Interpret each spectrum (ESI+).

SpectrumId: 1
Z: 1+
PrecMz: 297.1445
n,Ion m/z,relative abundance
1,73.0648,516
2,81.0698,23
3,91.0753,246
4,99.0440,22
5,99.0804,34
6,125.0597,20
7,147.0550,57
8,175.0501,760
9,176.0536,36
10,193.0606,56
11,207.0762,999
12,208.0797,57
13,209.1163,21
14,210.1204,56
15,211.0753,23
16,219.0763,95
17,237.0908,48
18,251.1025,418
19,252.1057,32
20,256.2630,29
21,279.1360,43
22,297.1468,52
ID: The ion is C14H21N2O5+. This ion alone may not settle the call. Observed at 4.3 min.
Annotated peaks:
  297.1468: C14H21N2O5+ precursor
  251.1025: C12H15N2O4+ (C2H6O lost)
  219.0763: C11H11N2O3+ (C3H10O2 lost)
  207.0762: C10H11N2O3+ (C4H10O2 lost)
  193.0606: C9H9N2O3+
  147.0550: C8H7N2O+
  91.0753: C4H11O2+
  73.0648: C4H9O+

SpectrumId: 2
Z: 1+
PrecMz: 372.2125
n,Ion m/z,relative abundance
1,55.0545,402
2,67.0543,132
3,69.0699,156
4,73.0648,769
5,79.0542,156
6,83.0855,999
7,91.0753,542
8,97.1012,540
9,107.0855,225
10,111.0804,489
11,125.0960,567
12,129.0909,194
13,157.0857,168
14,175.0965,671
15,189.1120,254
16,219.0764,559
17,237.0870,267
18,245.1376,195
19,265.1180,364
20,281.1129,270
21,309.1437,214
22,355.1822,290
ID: Best ion formula, uncertain: C17H30N3O6+. Observed at 4.3 min.
Chance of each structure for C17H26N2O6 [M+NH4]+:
  CCOCCOC(=O)Nc1ccc(C)c(NC(=O)OCCOCC)c1, p=0.30
  other, p=0.70
Annotated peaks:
  309.1437: C15H21N2O5+ (C2H9NO lost)
  245.1376: C12H21O5+
  189.1120: C9H17O4+
  175.0965: C8H15O4+
  157.0857: C8H13O3+
  129.0909: C7H13O2+
  125.0960: C8H13O+
  111.0804: C7H11O+
  107.0855: C8H11+
  97.1012: C7H13+
  91.0753: C4H11O2+
  83.0855: C6H11+
  79.0542: C6H7+
  73.0648: C4H9O+
  69.0699: C5H9+
  67.0543: C5H7+
  55.0545: C4H7+

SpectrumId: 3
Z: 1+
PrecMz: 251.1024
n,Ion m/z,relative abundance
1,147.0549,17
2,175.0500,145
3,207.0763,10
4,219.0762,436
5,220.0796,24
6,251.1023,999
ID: The ion is C12H15N2O4+. Observed at 4.9 min.
Annotated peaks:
  251.1023: C12H15N2O4+ precursor
  219.0762: C11H11N2O3+ (CH4O lost)
  175.0500: C9H7N2O2+ (C3H8O2 lost)

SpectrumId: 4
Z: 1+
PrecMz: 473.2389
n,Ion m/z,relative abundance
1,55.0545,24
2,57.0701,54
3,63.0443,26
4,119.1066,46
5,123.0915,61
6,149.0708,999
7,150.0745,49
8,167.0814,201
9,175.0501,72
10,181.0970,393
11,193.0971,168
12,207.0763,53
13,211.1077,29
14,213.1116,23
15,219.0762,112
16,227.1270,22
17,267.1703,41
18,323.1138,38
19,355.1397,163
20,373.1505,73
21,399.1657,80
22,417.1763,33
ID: Likely formula C24H32N4O6 ([M+H]+, ion C24H33N4O6+). Class: Benzene and substituted derivatives. Observed at 5.0 min.
Annotated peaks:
  399.1657: C20H23N4O5+ (C4H10O lost)
  373.1505: C18H21N4O5+
  355.1397: C18H19N4O4+
  267.1703: C14H23N2O3+
  219.0762: C11H11N2O3+
  207.0763: C10H11N2O3+
  193.0971: C10H13N2O2+
  181.0970: C9H13N2O2+
  175.0501: C9H7N2O2+
  167.0814: C8H11N2O2+
  149.0708: C8H9N2O+
  123.0915: C7H11N2+
  119.1066: C6H15O2+
  57.0701: C4H9+

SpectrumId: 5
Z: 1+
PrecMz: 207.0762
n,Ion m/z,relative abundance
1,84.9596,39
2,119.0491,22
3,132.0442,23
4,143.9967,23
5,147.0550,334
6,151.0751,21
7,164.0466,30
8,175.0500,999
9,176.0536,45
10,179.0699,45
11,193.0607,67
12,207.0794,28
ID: The ion is C10H11N2O3+. Observed at 5.2 min.
Annotated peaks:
  193.0607: C9H9N2O3+ (CH2 lost)
  175.0500: C9H7N2O2+ (CH4O lost)
  147.0550: C8H7N2O+ (C2H4O2 lost)

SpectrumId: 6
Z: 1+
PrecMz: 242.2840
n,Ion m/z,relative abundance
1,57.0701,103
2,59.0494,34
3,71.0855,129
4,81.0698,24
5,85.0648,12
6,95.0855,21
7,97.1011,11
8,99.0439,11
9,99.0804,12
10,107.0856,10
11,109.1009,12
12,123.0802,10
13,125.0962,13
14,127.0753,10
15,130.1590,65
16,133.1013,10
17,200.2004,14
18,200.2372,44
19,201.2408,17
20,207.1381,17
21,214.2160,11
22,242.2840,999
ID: The ion is C16H36N+. Observed at 5.5 min.
Annotated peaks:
  242.2840: C16H36N+ precursor
  200.2372: C13H30N+ (C3H6 lost)
  130.1590: C8H20N+
  97.1011: C7H13+
  71.0855: C5H11+
  57.0701: C4H9+

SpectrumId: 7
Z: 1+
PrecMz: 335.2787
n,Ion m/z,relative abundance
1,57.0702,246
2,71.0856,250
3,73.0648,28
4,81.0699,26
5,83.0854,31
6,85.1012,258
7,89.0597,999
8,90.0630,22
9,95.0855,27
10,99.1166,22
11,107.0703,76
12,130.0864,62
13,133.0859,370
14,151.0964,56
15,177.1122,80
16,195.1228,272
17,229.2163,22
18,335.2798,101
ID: Level 3: related to the [M+H]+ ion of 3,6,9,12-Tetraoxatetracosan-1-ol, CCCCCCCCCCCCOCCOCCOCCOCCO, with -C2H4 (-28.0313 Da). Formula C18H38O5, [M+H]+. Most simply C2H4 fewer (chain two carbons shorter), position undetermined. The link is tentative. Observed at 6.5 min.
Annotated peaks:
  335.2798: C18H39O5+ precursor
  229.2163: C14H29O2+
  195.1228: C8H19O5+
  151.0964: C6H15O4+
  107.0703: C4H11O3+
  99.1166: C7H15+
  85.1012: C6H13+
  83.0854: C6H11+
  73.0648: C4H9O+
  71.0856: C5H11+
  57.0702: C4H9+

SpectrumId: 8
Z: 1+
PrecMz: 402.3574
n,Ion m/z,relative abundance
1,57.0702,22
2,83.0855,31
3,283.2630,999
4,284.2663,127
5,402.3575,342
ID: The ion is C23H48NO4+. Observed at 6.8 min.
Annotated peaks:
  402.3575: C23H48NO4+ precursor
  283.2630: C18H35O2+

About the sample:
Source given for the study: built environment
Instrument: Q Exactive
Method: C18 positive ESI Q Exactive Plus
Setting: teaching building
Extract: 50% ethanol
Material: wood surface swab
Surface location: couch_Rarmrest
Data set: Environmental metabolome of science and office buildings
Tags: built environment
MassIVE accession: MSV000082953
